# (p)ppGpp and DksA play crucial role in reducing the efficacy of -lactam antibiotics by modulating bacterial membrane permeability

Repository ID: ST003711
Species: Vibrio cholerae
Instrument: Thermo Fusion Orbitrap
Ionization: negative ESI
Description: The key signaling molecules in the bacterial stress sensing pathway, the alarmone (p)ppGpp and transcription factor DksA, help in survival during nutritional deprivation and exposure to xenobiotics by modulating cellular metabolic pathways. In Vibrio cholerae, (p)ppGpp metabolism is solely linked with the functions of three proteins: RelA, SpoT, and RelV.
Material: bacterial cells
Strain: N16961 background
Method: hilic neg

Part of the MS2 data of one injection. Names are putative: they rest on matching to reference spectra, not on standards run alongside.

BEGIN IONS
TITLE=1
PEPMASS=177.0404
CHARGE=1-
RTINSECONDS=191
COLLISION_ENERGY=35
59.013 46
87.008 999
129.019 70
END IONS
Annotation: [M-H]- of 2-keto-3-deoxy-d-gluconic acid (C6H10O6); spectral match. O=C(O)C(=O)CC(O)C(O)CO.
Peak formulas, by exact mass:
59.013 = C2H3O2- acetate or sugar cross-ring ion
87.008 = C3H3O3- (loss of C3H6O3)
129.019 = C5H5O4- (loss of CH4O2)

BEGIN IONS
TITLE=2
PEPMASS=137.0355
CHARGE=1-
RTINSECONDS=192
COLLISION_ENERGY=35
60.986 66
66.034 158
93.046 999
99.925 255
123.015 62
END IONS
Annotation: Ion C6H5N2O2-, likely [M-H]- of C6H6N2O2; structure open.
Chance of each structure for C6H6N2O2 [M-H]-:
0.26 Urocanic acid, O=C(O)C=Cc1cnc[nH]1
0.04 2-aminonicotinic acid, Nc1ncccc1C(=O)O
0.04 4-aminonicotinic acid, Nc1ccncc1C(=O)O
0.66 not listed
Peak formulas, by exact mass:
66.034 = C4H4N- (loss of C2HNO2)
93.046 = C5H5N2- (loss of CO2)

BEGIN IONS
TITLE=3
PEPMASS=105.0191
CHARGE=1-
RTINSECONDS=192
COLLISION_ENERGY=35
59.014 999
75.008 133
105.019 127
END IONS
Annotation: The ion is C3H5O4-.
Peak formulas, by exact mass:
59.014 = C2H3O2- (loss of CH2O2)
75.008 = C2H3O3- (loss of CH2O)
105.019 = C3H5O4- (precursor)

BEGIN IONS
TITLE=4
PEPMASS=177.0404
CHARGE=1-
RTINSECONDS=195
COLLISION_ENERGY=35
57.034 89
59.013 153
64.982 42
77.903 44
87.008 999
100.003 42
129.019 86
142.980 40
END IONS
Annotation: Putatively 2-keto-3-deoxy-d-gluconic acid (C6H10O6, [M-H]-): O=C(O)C(=O)CC(O)C(O)CO.
Peak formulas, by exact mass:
57.034 = C3H5O-
59.013 = C2H3O2- acetate or sugar cross-ring ion
87.008 = C3H3O3- (loss of C3H6O3)
129.019 = C5H5O4- (loss of CH4O2)

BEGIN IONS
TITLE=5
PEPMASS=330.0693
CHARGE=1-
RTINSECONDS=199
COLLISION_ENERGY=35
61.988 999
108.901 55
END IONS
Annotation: The ion is best explained as C10H12N5O8-.

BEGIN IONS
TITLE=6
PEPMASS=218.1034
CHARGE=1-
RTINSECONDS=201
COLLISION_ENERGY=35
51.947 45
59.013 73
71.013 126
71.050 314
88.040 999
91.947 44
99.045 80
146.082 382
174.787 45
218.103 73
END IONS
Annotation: pantothenic acid, C9H17NO5, [M-H]-, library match (level 2). SMILES CC(C)(CO)C(O)C(=O)NCCC(=O)O.
Peak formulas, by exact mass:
59.013 = C2H3O2- acetate or sugar cross-ring ion
71.013 = C3H3O2-
71.050 = C4H7O- (piece *C(C)(C)CO)
88.040 = C3H6NO2-
99.045 = C5H7O2-
146.082 = C6H12NO3- (piece *NC(=O)C(O)C(C)(C)CO)
218.103 = C9H16NO5- (precursor)

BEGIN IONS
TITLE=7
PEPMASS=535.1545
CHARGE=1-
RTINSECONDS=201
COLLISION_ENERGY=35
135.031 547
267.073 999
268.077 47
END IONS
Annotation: The ion is C20H23N8O10-.
Peak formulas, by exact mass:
135.031 = C5H3N4O-

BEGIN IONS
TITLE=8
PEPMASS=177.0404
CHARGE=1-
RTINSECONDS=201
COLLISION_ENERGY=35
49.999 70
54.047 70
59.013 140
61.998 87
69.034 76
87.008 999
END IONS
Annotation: Ion C6H9O6-, likely [M-H]- of C6H10O6; structure open.
Chance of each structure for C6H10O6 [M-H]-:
0.13 Glucosone, O=CC(=O)C(O)C(O)C(O)CO
0.10 2-keto-3-deoxy-d-gluconic acid, O=C(O)C(=O)CC(O)C(O)CO
0.05 3-deoxy-threo-hex-2-ulopyranosonic acid, O=C(O)C1(O)CC(O)C(O)CO1
0.72 not listed
Peak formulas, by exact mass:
59.013 = C2H3O2-
69.034 = C4H5O-
87.008 = C3H3O3- (loss of C3H6O3)

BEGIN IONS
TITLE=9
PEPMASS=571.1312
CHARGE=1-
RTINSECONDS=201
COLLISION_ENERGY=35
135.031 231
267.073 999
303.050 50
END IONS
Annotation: The ion is C20H24ClN8O10-. Another ion of the same compound would help confirm this.
Peak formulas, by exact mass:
135.031 = C5H3N4O-

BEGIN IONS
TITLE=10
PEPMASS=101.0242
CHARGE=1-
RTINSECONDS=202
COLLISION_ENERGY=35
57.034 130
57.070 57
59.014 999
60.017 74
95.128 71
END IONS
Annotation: The ion is C4H5O3-.
Peak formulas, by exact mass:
57.034 = C3H5O- (loss of CO2)
59.014 = C2H3O2- (loss of C2H2O)

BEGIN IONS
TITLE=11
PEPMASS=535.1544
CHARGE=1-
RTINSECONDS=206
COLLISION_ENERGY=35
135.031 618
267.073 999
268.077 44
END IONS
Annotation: The ion is C20H23N8O10-.
Peak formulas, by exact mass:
135.031 = C5H3N4O-

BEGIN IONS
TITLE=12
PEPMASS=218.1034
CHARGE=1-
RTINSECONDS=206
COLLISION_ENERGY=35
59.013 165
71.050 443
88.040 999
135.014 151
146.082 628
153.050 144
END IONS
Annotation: The ion is C9H16NO5-.
Peak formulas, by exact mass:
59.013 = C2H3O2-
71.050 = C4H7O-
88.040 = C3H6NO2-
146.082 = C6H12NO3- (loss of C3H4O2)

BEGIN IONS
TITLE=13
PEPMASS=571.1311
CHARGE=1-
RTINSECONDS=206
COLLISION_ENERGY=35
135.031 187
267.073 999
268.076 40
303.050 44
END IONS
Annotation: The ion is C20H24ClN8O10-. Another ion of the same compound would help confirm this.
Peak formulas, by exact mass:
135.031 = C5H3N4O-

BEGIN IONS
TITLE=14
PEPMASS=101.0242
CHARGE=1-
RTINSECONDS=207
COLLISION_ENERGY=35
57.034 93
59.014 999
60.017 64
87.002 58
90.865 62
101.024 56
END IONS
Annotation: The ion is C4H5O3-.
Peak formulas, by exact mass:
57.034 = C3H5O- (loss of CO2)
59.014 = C2H3O2- (loss of C2H2O)
101.024 = C4H5O3- (precursor)

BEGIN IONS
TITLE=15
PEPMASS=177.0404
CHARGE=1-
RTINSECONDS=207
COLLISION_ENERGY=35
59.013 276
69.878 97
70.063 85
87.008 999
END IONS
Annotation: The ion is C6H9O6-.
Peak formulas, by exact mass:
59.013 = C2H3O2-
87.008 = C3H3O3- (loss of C3H6O3)

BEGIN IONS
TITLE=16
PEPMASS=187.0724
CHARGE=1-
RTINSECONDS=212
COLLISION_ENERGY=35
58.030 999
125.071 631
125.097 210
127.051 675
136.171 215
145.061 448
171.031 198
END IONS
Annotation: The ion is C7H11N2O4-.
Peak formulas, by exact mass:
58.030 = C2H4NO-
125.071 = C6H9N2O- (loss of CH2O3)
127.051 = C5H7N2O2- (loss of C2H4O2)
145.061 = C5H9N2O3- (loss of C2H2O)

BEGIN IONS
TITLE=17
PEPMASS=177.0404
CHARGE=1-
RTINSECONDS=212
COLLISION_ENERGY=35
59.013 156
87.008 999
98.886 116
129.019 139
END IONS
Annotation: The ion is C6H9O6-.
Peak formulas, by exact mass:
59.013 = C2H3O2-
87.008 = C3H3O3- (loss of C3H6O3)
129.019 = C5H5O4- (loss of CH4O2)

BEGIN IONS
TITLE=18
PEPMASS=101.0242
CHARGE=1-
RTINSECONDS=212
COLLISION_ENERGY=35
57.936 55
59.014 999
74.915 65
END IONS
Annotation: The ion is C4H5O3-.
Peak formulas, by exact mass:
59.014 = C2H3O2- (loss of C2H2O)
